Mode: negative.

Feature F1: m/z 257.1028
257.1031 100 C12H17O6- (precursor)
153.0920 62 C9H13O2-
87.0090 60 C3H3O3-
59.0139 44 C2H3O2-
137.0609 38 C8H9O2-
217.0832 36
57.0348 36 C3H5O-
55.0792 35
130.8552 32
155.1699 31
Best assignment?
Ion formula C12H17O6-; adduct and structure open. (p = 0.99). RT 8.7 min. Energy setting: 30.

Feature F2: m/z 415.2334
59.0138 100 C2H3O2-
87.0088 24 C3H3O3-
62.0136 13
344.0098 12
109.9821 12
What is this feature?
Ion formula C21H35O8-; adduct and structure open. (p = 0.91). RT 8.7 min. Energy setting: 30.

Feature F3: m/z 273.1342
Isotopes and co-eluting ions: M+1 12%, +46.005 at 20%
273.1351 100 C13H21O6- (precursor)
59.0139 91 C2H3O2-
213.0773 65 C10H13O5- (loss of C3H8O)
87.0088 47 C3H3O3-
127.0409 28 C6H7O3-
113.0605 21 C6H9O2-
199.0408 20
Best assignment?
Ion formula C13H21O6-; adduct and structure open. (p = 1.00). RT 8.7 min. Energy setting: 30.

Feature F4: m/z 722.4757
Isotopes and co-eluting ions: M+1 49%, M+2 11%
301.2170 100 C20H29O2-
241.2173 89 C15H29O2-
275.2003 37
267.2334 27 C17H31O2-
257.2271 21 C19H29-
438.2621 21 C20H41NO7P-
304.2371 14
303.2330 13 C20H31O2-
722.4753 13 C40H69NO8P- (precursor)
140.0122 7 C2H7NO4P-
479.1398 7
397.6721 6
103.8929 6
276.2036 6
135.9213 5
Identity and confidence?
phosphatidylethanolamine; PE 15:0_20:5; C40H70NO8P; [M-H]-. RT 8.7 min. Energy setting: 30.

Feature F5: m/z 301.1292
59.0139 100 C2H3O2-
87.0089 48 C3H3O3-
301.1293 36 C14H21O7- (precursor)
99.0450 33 C5H7O2-
87.0450 31 C4H7O2-
240.1710 21
What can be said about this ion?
Ion formula C14H21O7-; adduct and structure open. (p = 0.99). RT 8.7 min. Energy setting: 30.

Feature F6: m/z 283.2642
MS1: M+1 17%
283.2642 100 C18H35O2- (precursor)
83.0499 1 C5H7O-
99.0448 1 C5H7O2-
201.0261 1
What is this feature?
Ion formula C18H35O2-; adduct and structure open. Possibly formed in the source. (p = 0.96). RT 8.7 min. Energy setting: 30.

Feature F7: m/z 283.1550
83.0502 100 C5H7O-
59.0138 51 C2H3O2-
Annotation?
Ion formula C15H23O5-; adduct and structure open. (p = 0.98). RT 8.7 min. Energy setting: 30.

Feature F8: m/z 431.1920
59.0139 100 C2H3O2-
87.0090 45 C3H3O3-
57.0346 42 C3H5O-
143.0724 41
141.9907 29
232.2710 28
Which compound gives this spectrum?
Ion formula C20H31O10-; adduct and structure open. (p = 0.95). RT 8.7 min. Energy setting: 30.

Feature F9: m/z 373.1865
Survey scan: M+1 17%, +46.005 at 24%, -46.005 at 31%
59.0137 100 C2H3O2-
87.0087 28 C3H3O3-
143.0719 22 C7H11O3-
57.0346 21 C3H5O-
113.0610 16 C6H9O2-
95.0502 14 C6H7O-
77.1123 14
Annotation?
Ion formula C18H29O8-; adduct and structure open. (p = 0.98). RT 8.7 min. Energy setting: 30.

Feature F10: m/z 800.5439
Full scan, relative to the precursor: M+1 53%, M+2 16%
277.2173 100 C18H29O2-
241.2173 36 C15H29O2-
726.5082 25 C40H73NO8P- (loss of C3H6O2)
251.2016 7 C16H27O2-
466.2939 7 C22H45NO7P-
278.2206 6
279.2328 5 C18H31O2-
269.2484 5 C17H33O2-
267.2331 5 C17H31O2-
727.5122 4
168.0430 3
224.0692 3
249.1864 2
What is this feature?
phosphatidylcholine; PC 15:0_18:3; C41H76NO8P; [M+CH3COO]-. RT 8.7 min. Energy setting: 30.

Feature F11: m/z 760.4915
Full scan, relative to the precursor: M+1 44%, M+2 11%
301.2173 100 C20H29O2-
279.2331 79 C18H31O2-
257.2276 19 C19H29-
303.2341 12
293.2130 12 C18H29O3-
140.0123 12 C2H7NO4P-
476.2777 9 C23H43NO7P-
760.4990 9 C43H71NO8P- (precursor)
196.0388 6 C5H11NO5P-
277.2175 5 C18H29O2-
302.2218 5
203.1817 5
280.2374 5
134.9660 4
Best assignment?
[M-H]- of PE 18:2_20:5, C43H72NO8P (rule-based lipid annotation). RT 8.7 min. Energy setting: 30.

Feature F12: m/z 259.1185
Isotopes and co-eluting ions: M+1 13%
259.1193 100 C12H19O6- (precursor)
87.0085 84 C3H3O3-
59.0139 54 C2H3O2-
99.0452 23 C5H7O2-
111.0818 17 C7H11O-
113.0614 13 C6H9O2-
127.0765 12 C7H11O2-
77.9483 11
What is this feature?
Ion formula C12H19O6-; adduct and structure open. (p = 1.00). RT 8.7 min. Energy setting: 30.

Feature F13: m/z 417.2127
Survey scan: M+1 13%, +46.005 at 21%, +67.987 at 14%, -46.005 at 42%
59.0139 100 C2H3O2-
87.0089 13 C3H3O3-
113.0605 12 C6H9O2-
307.7527 11
Best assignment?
Ion formula C20H33O9-; adduct and structure open. (p = 0.97). RT 8.7 min. Energy setting: 30.

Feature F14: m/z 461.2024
59.0138 100 C2H3O2-
57.0345 24 C3H5O-
113.0607 22 C6H9O2-
99.0453 20 C5H7O2-
97.0659 20 C6H9O-
276.9488 13
125.9935 12
Best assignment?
Ion formula C21H33O11-; adduct and structure open. (p = 0.99). RT 8.7 min. Energy setting: 30.

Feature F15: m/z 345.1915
59.0138 100 C2H3O2-
87.0086 33 C3H3O3-
113.0613 29 C6H9O2-
57.0346 21 C3H5O-
218.8049 20
130.0352 19
Annotation?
Ion formula C17H29O7-; adduct and structure open. (p = 0.98). RT 8.7 min. Energy setting: 30.

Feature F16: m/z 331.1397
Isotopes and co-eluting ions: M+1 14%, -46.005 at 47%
59.0138 100 C2H3O2-
271.1195 19 C13H19O6- (loss of C2H4O2)
87.0088 9 C3H3O3-
Identity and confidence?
Ion formula C15H23O8-; adduct and structure open. (p = 0.99). RT 8.7 min. Energy setting: 30.

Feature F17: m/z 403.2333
59.0138 100 C2H3O2-
113.0607 31 C6H9O2-
97.0660 22 C6H9O-
87.0093 18 C3H3O3-
57.0345 15 C3H5O-
63.8969 11
Identity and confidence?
Ion formula C20H35O8-; adduct and structure open. (p = 0.98). RT 8.7 min. Energy setting: 30.

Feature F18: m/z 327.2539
327.2551 100 C19H35O4- (precursor)
59.0138 42 C2H3O2-
309.2458 23
97.0661 18 C6H9O-
312.9062 18
Which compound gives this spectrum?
Ion formula C19H35O4-; adduct and structure open. (p = 0.98). RT 8.7 min. Energy setting: 30.

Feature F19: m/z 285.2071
285.2062 100 C16H29O4- (precursor)
59.0138 60 C2H3O2-
87.0086 32 C3H3O3-
240.8956 23
82.9945 22
Best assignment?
Ion formula C16H29O4-; adduct and structure open. (p = 0.90). RT 8.7 min. Energy setting: 30.

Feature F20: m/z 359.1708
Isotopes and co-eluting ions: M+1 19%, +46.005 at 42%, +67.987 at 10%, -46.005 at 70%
59.0138 100 C2H3O2-
87.0090 18 C3H3O3-
99.0449 14 C5H7O2-
173.9071 12
What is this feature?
Ion formula C17H27O8-; adduct and structure open. (p = 0.97). RT 8.7 min. Energy setting: 30.

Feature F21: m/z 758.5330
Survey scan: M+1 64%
293.2125 100 C18H29O3-
464.3166 18
279.2340 15
297.2439 14 C18H33O3-
281.2481 10 C18H33O2-
265.2172 9 C17H29O2-
267.2325 6 C17H31O2-
295.2289 6
140.0116 5 C2H7NO4P-
What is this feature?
Likely formula C41H78NO9P ([M-H]-, ion C41H77NO9P-). Class: Glycerophospholipids. (p = 0.95). RT 8.7 min. Energy setting: 30.

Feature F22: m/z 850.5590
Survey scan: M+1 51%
267.2330 100 C17H31O2-
301.2173 47 C20H29O2-
776.5238 21 C44H75NO8P- (loss of C3H6O2)
257.2275 8 C19H29-
268.2364 7
168.0431 4 C4H11NO4P-
777.5272 4
492.3099 4 C24H47NO7P-
302.2208 4
526.2941 3
224.0694 3
What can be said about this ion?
Level 3: PC 17:1_20:5 | C45H78NO8P | [M+CH3COO]-. RT 8.7 min. Energy setting: 30.

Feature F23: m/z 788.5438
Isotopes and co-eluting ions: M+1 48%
265.2172 100 C17H29O2-
253.2173 94 C16H29O2-
241.2173 35 C15H29O2-
714.5095 34 C39H73NO8P- (loss of C3H6O2)
267.2334 20 C17H31O2-
281.2474 12
715.5104 7
266.2212 6
466.2954 5
254.2214 5
225.1873 5
239.2026 5
478.2977 5
168.0429 5 C4H11NO4P-
224.0701 4 C7H15NO5P-
279.2327 4 C18H31O2-
301.2180 3
What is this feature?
Level 3: PC 32:2 | C40H76NO8P | [M+CH3COO]-. RT 8.7 min. Energy setting: 30.

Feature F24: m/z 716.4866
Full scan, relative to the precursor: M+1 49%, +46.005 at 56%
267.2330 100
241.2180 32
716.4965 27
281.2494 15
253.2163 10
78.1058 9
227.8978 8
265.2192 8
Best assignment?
Unknown. RT 8.7 min. Energy setting: 30.

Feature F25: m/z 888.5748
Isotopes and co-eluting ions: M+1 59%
305.2486 100 C20H33O2-
301.2173 85 C20H29O2-
814.5369 22 C47H77NO8P- (loss of C3H6O2)
303.2331 17 C20H31O2-
257.2274 16 C19H29-
530.3260 9 C27H49NO7P-
306.2521 8
302.2189 6
168.0431 6 C4H11NO4P-
224.0685 5 C7H15NO5P-
815.5409 4
526.2960 3
203.1813 2
What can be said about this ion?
Head-group and chain ions give phosphatidylcholine: PC 20:3_20:5, C48H80NO8P, [M+CH3COO]-. RT 8.7 min. Energy setting: 30.

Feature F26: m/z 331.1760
59.0138 100 C2H3O2-
271.1187 23 C13H19O6- (loss of C3H8O)
331.1766 18 C16H27O7- (precursor)
107.9696 10
Identity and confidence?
Ion formula C16H27O7-; adduct and structure open. (p = 0.92). RT 8.7 min. Energy setting: 30.

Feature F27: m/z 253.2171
253.2181 100 C16H29O2- (precursor)
209.1543 96 C13H21O2- (loss of C3H8)
54.0791 10
69.9016 9
Annotation?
Ion formula C16H29O2-; adduct and structure open. Possibly formed in the source. (p = 1.00). RT 8.7 min. Energy setting: 30.

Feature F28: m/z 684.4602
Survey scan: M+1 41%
249.1860 100 C16H25O2-
255.2326 39 C16H31O2-
250.1904 7
140.0125 6 C2H7NO4P-
452.2794 6 C21H43NO7P-
256.2372 6
684.4537 5 C37H67NO8P- (precursor)
115.8909 4
189.1934 4
76.9565 4
Which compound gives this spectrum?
phosphatidylethanolamine; PE 16:0_16:3; C37H68NO8P; [M-H]-. Chain lengths come from the fragments; sn-positions and double-bond positions are open. RT 8.7 min. Energy setting: 30.

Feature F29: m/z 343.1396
59.0139 100 C2H3O2-
87.0086 34 C3H3O3-
85.0288 29 C4H5O2-
253.0144 24
219.0712 24
Annotation?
Ion formula C16H23O8-; adduct and structure open. (p = 0.92). RT 8.7 min. Energy setting: 30.

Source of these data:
Source: Caenorhabditis elegans
Acquired on: Thermo Orbitrap ID-X Tribrid
Method: negative mode lipidomics, C18
Genotype: wild type
Material: whole worms (day 1 adults)
Time: day 1 adult
Medium: NGM plates with OP50, 51 mM NaCl
This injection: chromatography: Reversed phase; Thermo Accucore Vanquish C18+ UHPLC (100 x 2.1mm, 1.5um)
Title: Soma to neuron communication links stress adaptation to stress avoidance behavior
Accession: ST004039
